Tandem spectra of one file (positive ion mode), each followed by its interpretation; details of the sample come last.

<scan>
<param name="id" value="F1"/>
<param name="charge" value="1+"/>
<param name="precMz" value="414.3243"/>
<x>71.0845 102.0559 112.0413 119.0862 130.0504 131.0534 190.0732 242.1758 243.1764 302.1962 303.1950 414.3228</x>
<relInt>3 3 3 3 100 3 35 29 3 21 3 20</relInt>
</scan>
C23H44NO5+; most likely C23H43NO5 as [M+H]+. No structure assigned. Eluted at 291 s.
Peak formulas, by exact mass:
130.0504 C5H8NO3+
190.0732 C7H12NO5+
242.1758 C13H24NO3+ (loss of C10H20O2)
302.1962 C15H28NO5+ (loss of C8H16)
414.3228 C23H44NO5+ (precursor)

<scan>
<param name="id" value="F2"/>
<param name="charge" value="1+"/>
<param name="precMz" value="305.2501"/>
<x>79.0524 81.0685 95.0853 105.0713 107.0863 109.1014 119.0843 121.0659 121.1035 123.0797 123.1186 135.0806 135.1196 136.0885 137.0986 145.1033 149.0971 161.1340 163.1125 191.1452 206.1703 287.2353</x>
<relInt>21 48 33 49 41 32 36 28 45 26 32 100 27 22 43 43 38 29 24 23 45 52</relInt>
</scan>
Ion formula C20H33O2+; adduct and structure open. Eluted at 232 s.
Peak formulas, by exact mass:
81.0685 C6H9+
95.0853 C7H11+
105.0713 C8H9+
107.0863 C8H11+ (loss of C12H22O2)
109.1014 C8H13+ (loss of C12H20O2)
119.0843 C9H11+ (loss of C11H22O2)
121.0659 C8H9O+ (loss of C12H24O)
123.0797 C8H11O+ (loss of C12H22O)
123.1186 C9H15+ (loss of C11H18O2)
135.0806 C9H11O+ (loss of C11H22O)
145.1033 C11H13+ (loss of C9H20O2)
149.0971 C10H13O+ (loss of C10H20O)
161.1340 C12H17+ (loss of C8H16O2)
163.1125 C11H15O+ (loss of C9H18O)
191.1452 C13H19O+ (loss of C7H14O)
287.2353 C20H31O+ (loss of H2O)
Structure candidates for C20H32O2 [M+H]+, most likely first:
31% C=CC(C)(O)CCC1=C(C)CC(=O)C2C(C)(C)CCCC12C
7% 13-Hydroxy-7,14-labdadien-6-one, C=CC(C)(O)CCC1C(C)=CC(=O)C2C(C)(C)CCCC12C
62% other

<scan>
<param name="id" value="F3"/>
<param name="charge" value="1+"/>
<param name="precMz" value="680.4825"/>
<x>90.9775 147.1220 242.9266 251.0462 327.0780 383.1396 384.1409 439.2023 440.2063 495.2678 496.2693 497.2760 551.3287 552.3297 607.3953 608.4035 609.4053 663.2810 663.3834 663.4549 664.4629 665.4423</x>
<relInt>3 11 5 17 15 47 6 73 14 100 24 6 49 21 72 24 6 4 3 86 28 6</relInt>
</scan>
Ion formula C42H67NO4P+; adduct and structure open. Likely class: Organic phosphoric acids and derivatives. Eluted at 413 s.
Peak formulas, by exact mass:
251.0462 C12H12O4P+
383.1396 C22H24O4P+
439.2023 C26H32O4P+
495.2678 C30H40O4P+ (loss of C12H27N)
551.3287 C34H48O4P+ (loss of C8H19N)
607.3953 C38H56O4P+ (loss of C4H11N)
663.4549 C42H64O4P+ (loss of NH3)

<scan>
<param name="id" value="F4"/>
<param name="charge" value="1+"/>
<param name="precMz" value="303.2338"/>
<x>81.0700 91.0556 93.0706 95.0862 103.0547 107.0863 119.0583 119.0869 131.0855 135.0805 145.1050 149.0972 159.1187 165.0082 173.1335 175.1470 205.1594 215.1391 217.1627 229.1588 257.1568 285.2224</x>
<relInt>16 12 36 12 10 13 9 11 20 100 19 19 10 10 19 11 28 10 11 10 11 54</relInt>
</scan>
Ion formula C20H31O2+; adduct and structure open. Eluted at 210 s.
Peak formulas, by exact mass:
81.0700 C6H9+
91.0556 C7H7+
93.0706 C7H9+
95.0862 C7H11+
103.0547 C8H7+
107.0863 C8H11+ (loss of C12H20O2)
119.0869 C9H11+ (loss of C11H20O2)
131.0855 C10H11+ (loss of C10H20O2)
135.0805 C9H11O+ (loss of C11H20O)
149.0972 C10H13O+ (loss of C10H18O)
159.1187 C12H15+ (loss of C8H16O2)
173.1335 C13H17+ (loss of C7H14O2)
175.1470 C13H19+ (loss of C7H12O2)
205.1594 C14H21O+ (loss of C6H10O)
229.1588 C16H21O+ (loss of C4H10O)
285.2224 C20H29O+ (loss of H2O)

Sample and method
Acquired on: Maxis II HD Bruker q-TOF
Sample: run type: standard
Study: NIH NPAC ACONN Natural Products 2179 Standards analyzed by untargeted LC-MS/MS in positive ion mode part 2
